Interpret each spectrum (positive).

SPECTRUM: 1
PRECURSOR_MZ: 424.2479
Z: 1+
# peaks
91.0531,0.11 "C7H7+"
95.0870,0.23
98.9885,0.15
110.0673,0.13
133.0711,0.10
143.9957,0.12
149.0099,0.09
160.1198,0.10
162.0930,0.09
173.0243,0.11
175.0078,0.10
195.8682,0.09
197.9800,0.11 "C3H5NO7P+"
204.9007,0.12
208.9642,0.09
209.1958,0.09
215.1387,0.11
252.2339,0.12
253.2312,0.17
260.0718,0.10
265.0582,0.10
265.1974,0.11
271.8753,0.09
271.9344,0.16
276.9235,0.10
279.1543,0.09
283.2264,1.00 "C17H31O3+ (loss of C2H8NO4P)"
284.2309,0.14
286.1123,0.11
325.1303,0.13
331.1476,0.10
346.2380,0.11
358.1911,0.12
364.2171,0.09
393.1833,0.11
422.2645,0.11
Level 3: LPE 14:1 | C19H38NO7P | [M+H]+. RT = 345 s

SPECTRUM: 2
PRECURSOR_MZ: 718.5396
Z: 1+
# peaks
95.0856,0.11 "C7H11+"
135.1223,0.09
143.0671,0.11
158.0690,0.10
164.0122,0.08
237.2202,0.11 "C16H29O+"
239.2361,0.11 "C16H31O+"
265.2572,0.20
280.2684,0.08
309.2949,0.09
332.1834,0.09
337.2424,0.11
339.3098,0.11
351.1719,0.08
405.1422,0.08
419.2516,0.10 "C21H40O6P+"
481.1996,0.12
484.2001,0.10
491.9516,0.08
512.7715,0.09
525.9365,0.10
526.2419,0.07
529.2515,0.10
540.9962,0.10
541.0794,0.08
554.0248,0.09
573.4896,0.08 "C37H65O4+ (loss of C2H12NO4P)"
575.5146,0.07 "C34H72O4P+ (loss of C5H5NO4)"
575.6025,0.09
577.5189,1.00 "C37H69O4+ (loss of C2H8NO4P)"
578.4704,0.09
578.5242,0.40
578.5980,0.09
579.5310,0.14 "C37H71O4+ (loss of C2H6NO4P)"
599.9669,0.07
627.0317,0.08
Fragments are those of a phosphatidylethanolamine. Mass fits PE 34:1, C39H76NO8P, as [M+H]+. RT = 416 s

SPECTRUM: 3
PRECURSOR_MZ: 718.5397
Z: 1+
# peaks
95.0851,0.14 "C7H11+"
111.1192,0.13
123.1206,0.11
124.1166,0.12
135.0024,0.12
149.1355,0.11
164.9226,0.11
165.1705,0.10
175.0345,0.11 "C3H12O6P+"
195.1738,0.12 "C13H23O+"
219.9183,0.13
222.9089,0.11
230.0980,0.10
239.2549,0.14
257.2558,0.15
265.2544,0.11
265.2855,0.13
265.3179,0.11
312.2672,0.10 "C22H34N+"
341.3918,0.11
392.0107,0.12
425.0522,0.10
445.2292,0.20
516.9402,0.11
518.1025,0.11
519.0082,0.12
520.1452,0.12
552.5154,0.12 "C38H66NO+ (loss of CH11O7P)"
575.4982,0.12 "C37H67O4+ (loss of C2H10NO4P)"
577.5192,1.00 "C37H69O4+ (loss of C2H8NO4P)"
577.5888,0.11
578.5253,0.54 "C33H73NO4P+ (loss of C6H4O4)"
579.5278,0.18
625.2254,0.12
661.7533,0.11
670.4084,0.11
PE 34:1, C39H76NO8P, [M+H]+; phosphatidylethanolamine by its class-specific fragments. RT = 429 s

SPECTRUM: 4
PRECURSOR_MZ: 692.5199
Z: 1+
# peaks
95.0859,0.16 "C7H11+"
109.1038,0.11
123.1171,0.12 "C9H15+"
137.1400,0.16
155.0119,0.11
193.1179,0.15
198.0526,0.14 "C5H13NO5P+"
212.2355,0.11 "C14H30N+"
220.0886,0.16
239.2424,0.17
240.8835,0.12
245.0760,0.11 "C7H18O7P+"
281.2672,0.14
282.2790,0.12 "C18H36NO+"
283.1172,0.10
313.2822,0.10
314.2647,0.13
324.0450,0.13
371.1632,0.10
397.2973,0.10
399.2531,0.17
424.2478,0.12 "C19H39NO7P+"
430.3501,0.12 "C24H48NO5+"
438.7707,0.12
539.2211,0.10
548.4746,0.18 "C31H67NO4P+ (loss of C6H8O4)"
549.4879,0.22 "C35H65O4+ (loss of C2H10NO4P)"
550.4912,0.21 "C31H69NO4P+ (loss of C6H6O4)"
551.5021,1.00 "C35H67O4+ (loss of C2H8NO4P)"
551.5846,0.14
552.5029,0.32
569.4634,0.10
576.4725,0.10 "C32H67NO5P+ (loss of C5H8O3)"
578.5363,0.12
586.9438,0.13
609.9304,0.14
Fragments are those of a phosphatidylethanolamine. Mass fits PE 32:0, C37H74NO8P, as [M+H]+. RT = 451 s

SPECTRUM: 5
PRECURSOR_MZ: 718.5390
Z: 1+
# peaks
81.0679,0.04
83.0885,0.10
95.0845,0.04
95.0998,0.04
97.1051,0.05
99.1164,0.04
109.1014,0.08 "C8H13+"
111.1213,0.04
123.1174,0.08 "C9H15+"
135.1186,0.05
137.0962,0.04 "C9H13O+"
150.1336,0.04
163.1481,0.04
219.2085,0.04 "C16H27+"
239.2381,0.10 "C16H31O+"
240.2338,0.04
265.2478,0.15
282.2797,0.04
301.9385,0.04
314.2694,0.04
323.0164,0.04
339.2912,0.05
341.3956,0.04
379.2149,0.04
400.8769,0.04
445.9512,0.04
507.0223,0.04
513.0859,0.04
553.5114,0.04
575.4981,0.11
577.5195,1.00 "C37H69O4+ (loss of C2H8NO4P)"
578.3998,0.04
578.5236,0.49
578.8195,0.04
579.5283,0.20
602.2393,0.04
[M+H]+ of PE 34:1, C39H76NO8P (rule-based lipid annotation). RT = 462 s

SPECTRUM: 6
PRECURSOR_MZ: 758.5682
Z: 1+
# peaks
47.0098,0.13
98.9827,0.13 "H4O4P+"
132.9864,0.11
159.0878,0.08
167.9784,0.11
184.0741,1.00
185.0724,0.11
186.0701,0.10
189.0841,0.09
201.1281,0.12 "C14H17O+"
211.2119,0.11
236.9936,0.10 "C10H6O5P+"
246.9815,0.12
265.8357,0.09
282.2687,0.10
297.1383,0.12
329.1541,0.10
333.2530,0.09 "C18H38O3P+"
364.0240,0.11
368.9026,0.12
377.2037,0.09
413.2859,0.09
414.2657,0.12
418.8405,0.09
419.1090,0.12
433.9833,0.10
441.2399,0.10
448.2663,0.09
458.2628,0.09 "C23H41NO6P+"
478.7910,0.09
499.3112,0.13
507.3300,0.11
530.1984,0.12
627.2406,0.10
632.1891,0.10
745.4238,0.15
Fragments are those of a phosphatidylcholine. Mass fits PC 34:2, C42H80NO8P, as [M+H]+. RT = 496 s

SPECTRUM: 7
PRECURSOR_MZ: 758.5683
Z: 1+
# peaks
129.1042,0.10
131.9590,0.07
175.9532,0.08
184.0741,1.00
184.1093,0.14 "C6H19NO3P+"
184.8897,0.06
185.0763,0.09
185.9834,0.08
202.1189,0.12
209.0219,0.06
219.1726,0.10 "C15H23O+"
237.0119,0.07
238.2193,0.08
251.2392,0.08
255.1647,0.07
283.2666,0.06
283.2949,0.06
304.0035,0.07
337.9216,0.06
341.3213,0.09 "C25H41+"
365.2690,0.07 "C22H37O4+"
384.2671,0.08
385.1990,0.07
484.2786,0.06
486.8938,0.06
490.1584,0.07
490.9201,0.07
542.9998,0.06
550.4835,0.06 "C34H64NO4+"
575.5811,0.08
651.4775,0.06
672.4314,0.08
740.5632,0.07
754.4879,0.06
756.4330,0.08
758.5631,0.24 "C42H81NO8P+ (precursor)"
C42H81NO8P+; most likely C42H80NO8P as [M+H]+. No structure assigned. RT = 523 s

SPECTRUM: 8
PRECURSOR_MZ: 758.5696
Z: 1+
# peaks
101.0443,0.06
121.1031,0.06
167.1535,0.07
167.9795,0.06
176.0721,0.06
181.1865,0.07
184.0421,0.10
184.0739,1.00
184.8926,0.07
185.9917,0.11
186.0811,0.06
235.1002,0.07
243.2842,0.06
261.0445,0.07
265.1169,0.07 "C11H22O5P+"
332.1799,0.07 "C12H31NO7P+"
367.2515,0.08
369.3612,0.06
374.1600,0.06
381.2969,0.11 "C23H41O4+"
383.2355,0.06
395.9006,0.06
396.9337,0.06
400.8683,0.06
416.7766,0.06
420.7877,0.06
429.3165,0.06
506.2518,0.06
571.4918,0.06
572.4524,0.06
587.2485,0.08
699.4837,0.06
707.8471,0.06
756.4850,0.06
756.5944,0.06
758.5693,0.07 "C42H81NO8P+ (precursor)"
Lipid: PC 34:2 (C42H80NO8P, [M+H]+). Sum composition; the individual chains are not resolved. RT = 554 s

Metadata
Species named by the depositors: Homo sapiens
Mass spectrometer: maXis
Preparation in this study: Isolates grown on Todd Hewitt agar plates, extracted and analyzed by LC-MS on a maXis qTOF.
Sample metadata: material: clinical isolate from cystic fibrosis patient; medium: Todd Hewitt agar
Project: CF Strains Todd Hewitt Agar
Tags: Cystic fibrosis, bacterial isolates
